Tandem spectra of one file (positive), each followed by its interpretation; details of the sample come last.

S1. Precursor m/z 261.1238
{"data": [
  {"m_z": 70.065, "h": 208, "annotation": "C4H8N+ pyrrolinium (proline/pyrrolidine immonium)"},
  {"m_z": 84.081, "h": 21},
  {"m_z": 91.054, "h": 65, "annotation": "C7H7+ benzyl/tropylium"},
  {"m_z": 96.044, "h": 17},
  {"m_z": 98.060, "h": 104, "annotation": "C5H8NO+"},
  {"m_z": 107.049, "h": 515, "annotation": "C7H7O+ hydroxybenzyl"},
  {"m_z": 108.053, "h": 42},
  {"m_z": 110.072, "h": 19},
  {"m_z": 113.071, "h": 82, "annotation": "C5H9N2O+"},
  {"m_z": 116.071, "h": 17},
  {"m_z": 119.049, "h": 61, "annotation": "C8H7O+"},
  {"m_z": 120.081, "h": 56},
  {"m_z": 136.076, "h": 364, "annotation": "C8H10NO+ tyrosine immonium"},
  {"m_z": 137.079, "h": 37},
  {"m_z": 147.044, "h": 31, "annotation": "C9H7O2+"},
  {"m_z": 153.066, "h": 15, "annotation": "C7H9N2O2+ from *C1N=C(O)C2CCCN2C1=O"},
  {"m_z": 154.074, "h": 128},
  {"m_z": 155.082, "h": 122, "annotation": "C7H11N2O2+ from *C1N=C(O)C2CCCN2C1=O"},
  {"m_z": 188.106, "h": 23, "annotation": "C12H14NO+ loss of C2H3NO2"},
  {"m_z": 233.128, "h": 38, "annotation": "C13H17N2O2+ loss of CO"},
  {"m_z": 259.114, "h": 53},
  {"m_z": 261.124, "h": 999, "annotation": "C14H17N2O3+ precursor"}
]}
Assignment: [M+H]+, C14H16N2O3, O=C1C(Cc2ccc(O)cc2)N=C(O)C2CCCN12, cyclo(tyrosyl-prolyl) [level 2]. Retention 62 s.

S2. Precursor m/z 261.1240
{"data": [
  {"m_z": 70.065, "h": 223, "annotation": "C4H8N+ pyrrolinium (proline/pyrrolidine immonium)"},
  {"m_z": 84.082, "h": 17},
  {"m_z": 91.054, "h": 59, "annotation": "C7H7+ benzyl/tropylium"},
  {"m_z": 96.045, "h": 27},
  {"m_z": 98.060, "h": 89, "annotation": "C5H8NO+"},
  {"m_z": 107.049, "h": 539, "annotation": "C7H7O+ hydroxybenzyl"},
  {"m_z": 108.052, "h": 34},
  {"m_z": 113.071, "h": 90, "annotation": "C5H9N2O+"},
  {"m_z": 116.071, "h": 29},
  {"m_z": 119.048, "h": 66, "annotation": "C8H7O+"},
  {"m_z": 120.081, "h": 68},
  {"m_z": 136.076, "h": 407, "annotation": "C8H10NO+ tyrosine immonium"},
  {"m_z": 137.078, "h": 36},
  {"m_z": 147.046, "h": 32},
  {"m_z": 153.067, "h": 20, "annotation": "C7H9N2O2+ from *C1N=C(O)C2CCCN2C1=O"},
  {"m_z": 154.074, "h": 144},
  {"m_z": 155.082, "h": 130, "annotation": "C7H11N2O2+ from *C1N=C(O)C2CCCN2C1=O"},
  {"m_z": 159.092, "h": 14},
  {"m_z": 188.107, "h": 20, "annotation": "C12H14NO+ loss of C2H3NO2"},
  {"m_z": 233.128, "h": 34, "annotation": "C13H17N2O2+ loss of CO"},
  {"m_z": 259.116, "h": 59},
  {"m_z": 261.124, "h": 999, "annotation": "C14H17N2O3+ precursor"}
]}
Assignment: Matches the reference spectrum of cyclo(tyrosyl-prolyl). Formula C14H16N2O3, ion [M+H]+, structure O=C1C(Cc2ccc(O)cc2)N=C(O)C2CCCN12. Retention 63 s.

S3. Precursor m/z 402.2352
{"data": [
  {"m_z": 70.065, "h": 79, "annotation": "C4H8N+"},
  {"m_z": 72.080, "h": 662, "annotation": "C4H10N+"},
  {"m_z": 86.096, "h": 900, "annotation": "C5H12N+"},
  {"m_z": 87.055, "h": 110, "annotation": "C3H7N2O+"},
  {"m_z": 110.071, "h": 105, "annotation": "C5H8N3+"},
  {"m_z": 129.103, "h": 442, "annotation": "C6H13N2O+"},
  {"m_z": 133.061, "h": 989, "annotation": "C4H9N2O3+"},
  {"m_z": 136.061, "h": 93},
  {"m_z": 143.118, "h": 175, "annotation": "C7H15N2O+"},
  {"m_z": 157.097, "h": 81, "annotation": "C7H13N2O2+"},
  {"m_z": 171.113, "h": 257, "annotation": "C8H15N2O2+"},
  {"m_z": 172.117, "h": 49},
  {"m_z": 225.161, "h": 73, "annotation": "C12H21N2O2+"},
  {"m_z": 232.129, "h": 387, "annotation": "C9H18N3O4+"},
  {"m_z": 242.186, "h": 103, "annotation": "C12H24N3O2+"},
  {"m_z": 246.145, "h": 125, "annotation": "C10H20N3O4+"},
  {"m_z": 270.182, "h": 728, "annotation": "C13H24N3O3+"},
  {"m_z": 271.183, "h": 100},
  {"m_z": 289.150, "h": 212, "annotation": "C11H21N4O5+"},
  {"m_z": 303.166, "h": 48, "annotation": "C12H23N4O5+ loss of C5H9NO"},
  {"m_z": 385.209, "h": 127, "annotation": "C17H29N4O6+ loss of NH3"},
  {"m_z": 402.235, "h": 999, "annotation": "C17H32N5O6+ precursor"}
]}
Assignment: C17H32N5O6+; most likely C17H31N5O6 as [M+H]+. No structure assigned. Likely class: Polypeptides. (p = 0.97). Retention 64 s.
Structure candidates for C17H31N5O6 [M+H]+, most likely first: CCC(C)C(N)C(=O)NCC(=O)NC(C(=O)NC(CC(N)=O)C(=O)O)C(C)C (in silico) (0.10); CC(C)CC(N)C(=O)NCC(=O)NC(C(=O)NC(CC(N)=O)C(=O)O)C(C)C (in silico) (0.06); not listed (0.84)

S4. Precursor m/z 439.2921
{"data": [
  {"m_z": 70.065, "h": 609, "annotation": "C4H8N+"},
  {"m_z": 71.068, "h": 32},
  {"m_z": 84.080, "h": 53, "annotation": "C5H10N+"},
  {"m_z": 86.096, "h": 382, "annotation": "C5H12N+"},
  {"m_z": 98.060, "h": 101, "annotation": "C5H8NO+"},
  {"m_z": 110.071, "h": 62, "annotation": "C5H8N3+"},
  {"m_z": 116.070, "h": 203, "annotation": "C5H10NO2+"},
  {"m_z": 126.055, "h": 85, "annotation": "C6H8NO2+"},
  {"m_z": 129.103, "h": 37, "annotation": "C6H13N2O+"},
  {"m_z": 183.149, "h": 579},
  {"m_z": 184.151, "h": 60},
  {"m_z": 211.145, "h": 556},
  {"m_z": 212.148, "h": 62},
  {"m_z": 229.155, "h": 488, "annotation": "C11H21N2O3+"},
  {"m_z": 230.159, "h": 72},
  {"m_z": 324.227, "h": 237, "annotation": "C17H30N3O3+"},
  {"m_z": 326.207, "h": 353, "annotation": "C16H28N3O4+"},
  {"m_z": 327.210, "h": 59},
  {"m_z": 439.291, "h": 999, "annotation": "C22H39N4O5+ precursor"}
]}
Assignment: C22H39N4O5+; most likely C22H38N4O5 as [M+H]+. No structure assigned. (p = 0.97). Retention 67 s.
Structure candidates for C22H38N4O5 [M+H]+, most likely first: CC(C)CC(N)C(=O)N1CCCC1C(=O)N1CCCC1C(=O)NC(CC(C)C)C(=O)O (0.04); CCC(C)C(NC(=O)C1CCCN1C(=O)C1CCCN1C(=O)C(N)CC(C)C)C(=O)O (in silico) (0.04); CCC(C)C(N)C(=O)N1CCCC1C(=O)N1CCCC1C(=O)NC(C(=O)O)C(C)CC (in silico) (0.03); CCC(C)C(N)C(=O)N1CCCC1C(=O)N1CCCC1C(=O)NC(CC(C)C)C(=O)O (in silico) (0.03); not listed (0.86)

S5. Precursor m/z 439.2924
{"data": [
  {"m_z": 70.065, "h": 623, "annotation": "C4H8N+"},
  {"m_z": 71.068, "h": 35},
  {"m_z": 86.096, "h": 244, "annotation": "C5H12N+"},
  {"m_z": 98.060, "h": 75, "annotation": "C5H8NO+"},
  {"m_z": 104.052, "h": 44},
  {"m_z": 116.071, "h": 221, "annotation": "C5H10NO2+"},
  {"m_z": 126.056, "h": 89, "annotation": "C6H8NO2+"},
  {"m_z": 183.149, "h": 557},
  {"m_z": 184.154, "h": 44},
  {"m_z": 211.144, "h": 482},
  {"m_z": 212.147, "h": 64},
  {"m_z": 229.155, "h": 498, "annotation": "C11H21N2O3+"},
  {"m_z": 230.156, "h": 57},
  {"m_z": 310.167, "h": 43, "annotation": "C16H24NO5+"},
  {"m_z": 324.227, "h": 194, "annotation": "C17H30N3O3+"},
  {"m_z": 326.207, "h": 319, "annotation": "C16H28N3O4+"},
  {"m_z": 327.209, "h": 49},
  {"m_z": 439.290, "h": 999, "annotation": "C22H39N4O5+ precursor"}
]}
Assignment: C22H39N4O5+; most likely C22H38N4O5 as [M+H]+. No structure assigned. (p = 0.98). Retention 68 s.
Structure candidates for C22H38N4O5 [M+H]+, most likely first: CC(C)CC(N)C(=O)N1CCCC1C(=O)N1CCCC1C(=O)NC(CC(C)C)C(=O)O (0.04); CCC(C)C(NC(=O)C1CCCN1C(=O)C1CCCN1C(=O)C(N)CC(C)C)C(=O)O (in silico) (0.04); CCC(C)C(N)C(=O)N1CCCC1C(=O)N1CCCC1C(=O)NC(C(=O)O)C(C)CC (in silico) (0.03); CCC(C)C(N)C(=O)N1CCCC1C(=O)N1CCCC1C(=O)NC(CC(C)C)C(=O)O (in silico) (0.03); not listed (0.86)

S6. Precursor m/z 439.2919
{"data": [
  {"m_z": 70.065, "h": 677, "annotation": "C4H8N+"},
  {"m_z": 71.068, "h": 38},
  {"m_z": 86.097, "h": 293, "annotation": "C5H12N+"},
  {"m_z": 98.059, "h": 116, "annotation": "C5H8NO+"},
  {"m_z": 104.053, "h": 32},
  {"m_z": 110.071, "h": 34, "annotation": "C5H8N3+"},
  {"m_z": 116.070, "h": 169, "annotation": "C5H10NO2+"},
  {"m_z": 126.055, "h": 72, "annotation": "C6H8NO2+"},
  {"m_z": 183.149, "h": 528},
  {"m_z": 211.144, "h": 565},
  {"m_z": 212.148, "h": 76},
  {"m_z": 229.155, "h": 493, "annotation": "C11H21N2O3+"},
  {"m_z": 230.159, "h": 52},
  {"m_z": 324.229, "h": 245, "annotation": "C17H30N3O3+"},
  {"m_z": 326.208, "h": 299, "annotation": "C16H28N3O4+"},
  {"m_z": 327.212, "h": 49},
  {"m_z": 439.292, "h": 999, "annotation": "C22H39N4O5+ precursor"}
]}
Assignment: C22H39N4O5+; most likely C22H38N4O5 as [M+H]+. No structure assigned. (p = 0.98). Retention 69 s.
Structure candidates for C22H38N4O5 [M+H]+, most likely first: CC(C)CC(N)C(=O)N1CCCC1C(=O)N1CCCC1C(=O)NC(CC(C)C)C(=O)O (0.04); CCC(C)C(NC(=O)C1CCCN1C(=O)C1CCCN1C(=O)C(N)CC(C)C)C(=O)O (in silico) (0.04); CCC(C)C(N)C(=O)N1CCCC1C(=O)N1CCCC1C(=O)NC(C(=O)O)C(C)CC (in silico) (0.03); CCC(C)C(N)C(=O)N1CCCC1C(=O)N1CCCC1C(=O)NC(CC(C)C)C(=O)O (in silico) (0.03); not listed (0.86)

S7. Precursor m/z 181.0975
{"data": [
  {"m_z": 70.064, "h": 155, "annotation": "C4H8N+"},
  {"m_z": 84.044, "h": 46, "annotation": "C4H6NO+ loss of C5H7NO"},
  {"m_z": 125.071, "h": 252, "annotation": "C6H9N2O+ loss of C3H4O"},
  {"m_z": 181.097, "h": 999, "annotation": "C9H13N2O2+ precursor"}
]}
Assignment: Composition C9H13N2O2+; not identified further. (p = 1.00). Retention 71 s.

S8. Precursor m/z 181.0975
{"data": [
  {"m_z": 70.064, "h": 100, "annotation": "C4H8N+"},
  {"m_z": 97.076, "h": 46, "annotation": "C5H9N2+ loss of C4H4O2"},
  {"m_z": 120.080, "h": 85},
  {"m_z": 125.071, "h": 268, "annotation": "C6H9N2O+ loss of C3H4O"},
  {"m_z": 181.097, "h": 999, "annotation": "C9H13N2O2+ precursor"}
]}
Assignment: Composition C9H13N2O2+; not identified further. (p = 0.95). Retention 73 s.

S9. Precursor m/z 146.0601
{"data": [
  {"m_z": 77.039, "h": 54, "annotation": "C6H5+ loss of C3H3NO"},
  {"m_z": 91.054, "h": 122, "annotation": "C7H7+ loss of C2HNO"},
  {"m_z": 104.050, "h": 42, "annotation": "C7H6N+ loss of C2H2O"},
  {"m_z": 117.059, "h": 52},
  {"m_z": 118.064, "h": 81, "annotation": "C8H8N+ loss of CO"},
  {"m_z": 146.060, "h": 999, "annotation": "C9H8NO+ precursor"}
]}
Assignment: [M+H]+, C9H7NO, O=c1cc[nH]c2ccccc12, 4-Hydroxyquinoline [level 2] Could also be Indole-3-carboxaldehyde (O=Cc1c[nH]c2ccccc12). Retention 75 s.

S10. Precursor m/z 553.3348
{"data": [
  {"m_z": 70.065, "h": 355, "annotation": "C4H8N+"},
  {"m_z": 72.080, "h": 48, "annotation": "C4H10N+"},
  {"m_z": 86.097, "h": 79, "annotation": "C5H12N+"},
  {"m_z": 130.050, "h": 50, "annotation": "C5H8NO3+"},
  {"m_z": 136.076, "h": 234, "annotation": "C8H10NO+"},
  {"m_z": 147.077, "h": 256, "annotation": "C5H11N2O3+"},
  {"m_z": 159.076, "h": 68, "annotation": "C6H11N2O3+"},
  {"m_z": 183.150, "h": 211},
  {"m_z": 203.103, "h": 383},
  {"m_z": 211.145, "h": 222},
  {"m_z": 212.104, "h": 74},
  {"m_z": 227.102, "h": 84},
  {"m_z": 229.155, "h": 178, "annotation": "C11H21N2O3+"},
  {"m_z": 244.130, "h": 656, "annotation": "C10H18N3O4+"},
  {"m_z": 553.334, "h": 999, "annotation": "C26H45N6O7+ precursor"}
]}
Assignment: Composition C26H45N6O7+; not identified further. (p = 0.96). Retention 76 s.

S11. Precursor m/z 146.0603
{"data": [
  {"m_z": 77.037, "h": 67, "annotation": "C6H5+ loss of C3H3NO"},
  {"m_z": 91.054, "h": 110, "annotation": "C7H7+ loss of C2HNO"},
  {"m_z": 104.049, "h": 58, "annotation": "C7H6N+ loss of C2H2O"},
  {"m_z": 117.059, "h": 70},
  {"m_z": 118.066, "h": 49, "annotation": "C8H8N+ loss of CO"},
  {"m_z": 132.068, "h": 46},
  {"m_z": 146.060, "h": 999, "annotation": "C9H8NO+ precursor"}
]}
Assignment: Composition C9H8NO+; not identified further. (p = 1.00). Retention 77 s.

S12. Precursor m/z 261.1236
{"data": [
  {"m_z": 70.065, "h": 208, "annotation": "C4H8N+ pyrrolinium (proline/pyrrolidine immonium)"},
  {"m_z": 86.096, "h": 18},
  {"m_z": 91.055, "h": 56, "annotation": "C7H7+ benzyl/tropylium"},
  {"m_z": 98.060, "h": 105, "annotation": "C5H8NO+"},
  {"m_z": 107.049, "h": 539, "annotation": "C7H7O+ hydroxybenzyl"},
  {"m_z": 108.052, "h": 51},
  {"m_z": 110.070, "h": 16},
  {"m_z": 113.071, "h": 93, "annotation": "C5H9N2O+"},
  {"m_z": 116.070, "h": 24},
  {"m_z": 119.049, "h": 71, "annotation": "C8H7O+"},
  {"m_z": 120.080, "h": 68},
  {"m_z": 136.076, "h": 440, "annotation": "C8H10NO+ tyrosine immonium"},
  {"m_z": 137.078, "h": 43},
  {"m_z": 147.044, "h": 35, "annotation": "C9H7O2+"},
  {"m_z": 153.066, "h": 19, "annotation": "C7H9N2O2+ from *C1N=C(O)C2CCCN2C1=O"},
  {"m_z": 154.073, "h": 170},
  {"m_z": 155.081, "h": 123, "annotation": "C7H11N2O2+ from *C1N=C(O)C2CCCN2C1=O"},
  {"m_z": 188.107, "h": 20, "annotation": "C12H14NO+ loss of C2H3NO2"},
  {"m_z": 218.164, "h": 28},
  {"m_z": 233.128, "h": 49, "annotation": "C13H17N2O2+ loss of CO"},
  {"m_z": 259.115, "h": 48},
  {"m_z": 261.124, "h": 999, "annotation": "C14H17N2O3+ precursor"}
]}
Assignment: Level 2: cyclo(tyrosyl-prolyl) | C14H16N2O3 | [M+H]+ | O=C1C(Cc2ccc(O)cc2)N=C(O)C2CCCN12. Retention 77 s.

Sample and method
Organism or sample type: Burkholderia
Mass spectrometer: impact
Strain: Burkholderia multivorans ATCC 17616
Time: 48 h
Medium: LB
Extract: solid-phase extraction
Study: Burkholderia trimethoprim LB
Accession: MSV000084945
